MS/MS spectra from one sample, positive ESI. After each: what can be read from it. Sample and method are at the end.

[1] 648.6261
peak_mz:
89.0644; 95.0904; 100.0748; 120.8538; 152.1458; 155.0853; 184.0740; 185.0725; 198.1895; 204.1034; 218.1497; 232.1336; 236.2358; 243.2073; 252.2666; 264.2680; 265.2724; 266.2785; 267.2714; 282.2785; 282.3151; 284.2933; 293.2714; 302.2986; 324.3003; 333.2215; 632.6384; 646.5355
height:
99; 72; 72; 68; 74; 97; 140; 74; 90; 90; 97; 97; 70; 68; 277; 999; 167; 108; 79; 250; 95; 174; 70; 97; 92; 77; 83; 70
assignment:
-; -; C5H10NO+; -; -; C12H11+; -; -; -; -; -; -; -; -; -; C18H34N+; -; -; -; C18H36NO+; C19H40N+; -; -; -; -; -; -; -
What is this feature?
ceramide; Cer 18:1;O2/24:1; C42H81NO3; [M+H]+. RT = 7.2 min

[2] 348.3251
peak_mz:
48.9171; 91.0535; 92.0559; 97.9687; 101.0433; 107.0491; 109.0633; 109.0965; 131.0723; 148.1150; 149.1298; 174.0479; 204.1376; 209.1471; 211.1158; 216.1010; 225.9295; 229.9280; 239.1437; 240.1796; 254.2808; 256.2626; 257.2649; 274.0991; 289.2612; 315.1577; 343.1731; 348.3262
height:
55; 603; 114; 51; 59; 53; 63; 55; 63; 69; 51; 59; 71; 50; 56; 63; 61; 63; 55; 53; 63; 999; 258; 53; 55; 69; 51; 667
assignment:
-; C7H7+; -; -; -; C7H7O+; -; -; -; -; -; -; -; -; -; -; -; -; -; -; -; C16H34NO+ loss of C7H8; -; -; -; -; -; C23H42NO+ precursor
Identity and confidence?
Ion formula C23H42NO+; adduct and structure open. Likely class: Benzene and substituted derivatives. RT = 2.8 min

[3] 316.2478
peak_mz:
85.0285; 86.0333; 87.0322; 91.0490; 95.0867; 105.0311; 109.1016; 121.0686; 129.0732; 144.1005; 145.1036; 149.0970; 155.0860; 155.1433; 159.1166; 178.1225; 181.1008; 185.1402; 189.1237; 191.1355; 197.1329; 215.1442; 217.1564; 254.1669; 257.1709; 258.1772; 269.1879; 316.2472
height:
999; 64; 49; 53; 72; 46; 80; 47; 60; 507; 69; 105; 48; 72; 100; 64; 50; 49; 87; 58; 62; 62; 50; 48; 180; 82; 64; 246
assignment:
C4H5O2+; -; -; -; -; -; C8H13+; -; -; -; -; -; C12H11+; C10H19O+; C12H15+; -; -; -; -; -; -; -; -; -; -; -; -; C17H34NO4+ precursor
What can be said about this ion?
Ion formula C17H34NO4+; adduct and structure open. Likely class: Fatty Acyls. RT = 2.6 min

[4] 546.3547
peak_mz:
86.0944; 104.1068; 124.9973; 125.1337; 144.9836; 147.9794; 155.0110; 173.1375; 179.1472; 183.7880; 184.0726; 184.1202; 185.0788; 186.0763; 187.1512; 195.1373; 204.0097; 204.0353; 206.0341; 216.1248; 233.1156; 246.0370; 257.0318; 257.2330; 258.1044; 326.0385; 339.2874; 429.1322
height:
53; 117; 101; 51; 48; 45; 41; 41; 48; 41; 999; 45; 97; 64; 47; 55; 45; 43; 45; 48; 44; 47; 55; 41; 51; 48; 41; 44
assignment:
-; C5H14NO+; -; -; -; C3H3NO4P+; C3H8O5P+; -; -; -; C5H15NO4P+; -; -; -; -; C12H19O2+; -; -; -; -; -; -; -; -; -; -; -; -
Which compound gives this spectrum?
lysophosphatidylcholine; LPC 20:3; C28H52NO7P; [M+H]+. RT = 3.6 min

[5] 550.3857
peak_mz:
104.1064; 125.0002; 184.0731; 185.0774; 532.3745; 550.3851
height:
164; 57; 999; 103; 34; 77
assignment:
C5H14NO+; C2H6O4P+; C5H15NO4P+; -; -; C28H57NO7P+ precursor
What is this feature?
[M+H]+ of LPC 20:1, C28H56NO7P. RT = 4.5 min

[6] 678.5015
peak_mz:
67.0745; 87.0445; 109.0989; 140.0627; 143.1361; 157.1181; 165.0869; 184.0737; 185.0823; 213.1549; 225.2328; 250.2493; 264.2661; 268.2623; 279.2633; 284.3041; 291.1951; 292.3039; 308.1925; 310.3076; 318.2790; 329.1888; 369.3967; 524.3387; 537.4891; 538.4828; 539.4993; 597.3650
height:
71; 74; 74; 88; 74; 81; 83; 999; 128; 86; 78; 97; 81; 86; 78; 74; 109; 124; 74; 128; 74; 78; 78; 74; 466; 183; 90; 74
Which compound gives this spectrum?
Unassigned. RT = 6.4 min

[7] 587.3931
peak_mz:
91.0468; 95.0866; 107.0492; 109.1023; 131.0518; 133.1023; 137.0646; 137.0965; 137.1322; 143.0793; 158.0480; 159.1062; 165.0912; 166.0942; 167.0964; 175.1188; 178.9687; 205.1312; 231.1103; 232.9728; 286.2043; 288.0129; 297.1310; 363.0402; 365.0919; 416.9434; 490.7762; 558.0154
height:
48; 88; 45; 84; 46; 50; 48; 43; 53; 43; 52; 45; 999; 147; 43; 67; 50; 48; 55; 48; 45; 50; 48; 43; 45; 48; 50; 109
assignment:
-; -; C7H7O+; -; -; -; -; C9H13O+; C10H17+; -; -; -; C10H13O2+; -; -; -; -; -; -; -; -; -; -; -; -; -; -; -
What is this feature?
Ion formula C35H55O7+; adduct and structure open. Likely class: Prenol lipids. RT = 4.7 min

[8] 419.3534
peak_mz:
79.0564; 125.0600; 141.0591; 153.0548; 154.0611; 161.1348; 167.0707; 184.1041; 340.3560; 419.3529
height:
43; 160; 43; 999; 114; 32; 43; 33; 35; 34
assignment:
-; C7H9O2+; -; C8H9O3+; -; -; C9H11O3+; -; -; C27H47O3+ precursor
Identity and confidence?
C27H47O3+; most likely C27H46O3 as [M+H]+. No structure assigned. RT = 7.6 min.
Candidates for C27H46O3 [M+H]+, with the chance of each: CCCCCCCCCCCCCCCCCCCCC1=CC(=O)C=C(OC)C1=O (in silico), p=0.08; COc1c(O)cc(O)cc1CCC(C)CCCC(C)CCCC(C)CCC=C(C)C, p=0.04; not listed, p=0.88

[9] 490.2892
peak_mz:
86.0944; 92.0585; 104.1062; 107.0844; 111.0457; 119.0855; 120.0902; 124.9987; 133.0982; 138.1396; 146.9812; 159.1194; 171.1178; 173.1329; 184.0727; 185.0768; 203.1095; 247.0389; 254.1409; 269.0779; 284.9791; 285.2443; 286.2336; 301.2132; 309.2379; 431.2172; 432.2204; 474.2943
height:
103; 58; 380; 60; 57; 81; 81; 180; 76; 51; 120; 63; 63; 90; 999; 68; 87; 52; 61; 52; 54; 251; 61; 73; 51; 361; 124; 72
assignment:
-; -; C5H14NO+; C8H11+; -; C9H11+; -; -; -; -; C2H5NaO4P+; -; -; C13H17+; -; -; -; -; -; -; -; C20H31N+•; -; -; -; C19H37NaO7P+ loss of C3H9N; -; -
Identity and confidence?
Ion formula C22H46NNaO7P+; adduct and structure open. Likely class: Glycerophospholipids. RT = 3.1 min

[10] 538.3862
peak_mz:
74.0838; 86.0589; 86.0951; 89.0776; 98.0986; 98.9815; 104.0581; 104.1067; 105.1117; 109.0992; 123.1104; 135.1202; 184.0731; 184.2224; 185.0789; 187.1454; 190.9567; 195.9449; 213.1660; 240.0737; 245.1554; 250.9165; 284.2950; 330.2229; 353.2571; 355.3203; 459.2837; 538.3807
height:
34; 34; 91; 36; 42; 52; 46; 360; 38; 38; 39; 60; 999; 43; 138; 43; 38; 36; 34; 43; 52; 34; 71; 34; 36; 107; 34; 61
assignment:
-; -; -; -; -; -; -; C5H14NO+; -; -; -; -; C5H15NO4P+; -; -; -; -; -; -; -; -; -; C18H38NO+; -; -; C22H43O3+; -; -
Annotation?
C27H57NO7P+; most likely C27H56NO7P as [M+H]+. No structure assigned. Likely class: Glycerophospholipids. RT = 4.2 min

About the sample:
Organism: Mus musculus
MS platform: impact
Genotype: ApoE knockout
Material: feces
Project: ApoE-Knockout Mice Hypoxia Antibiotics
Accession: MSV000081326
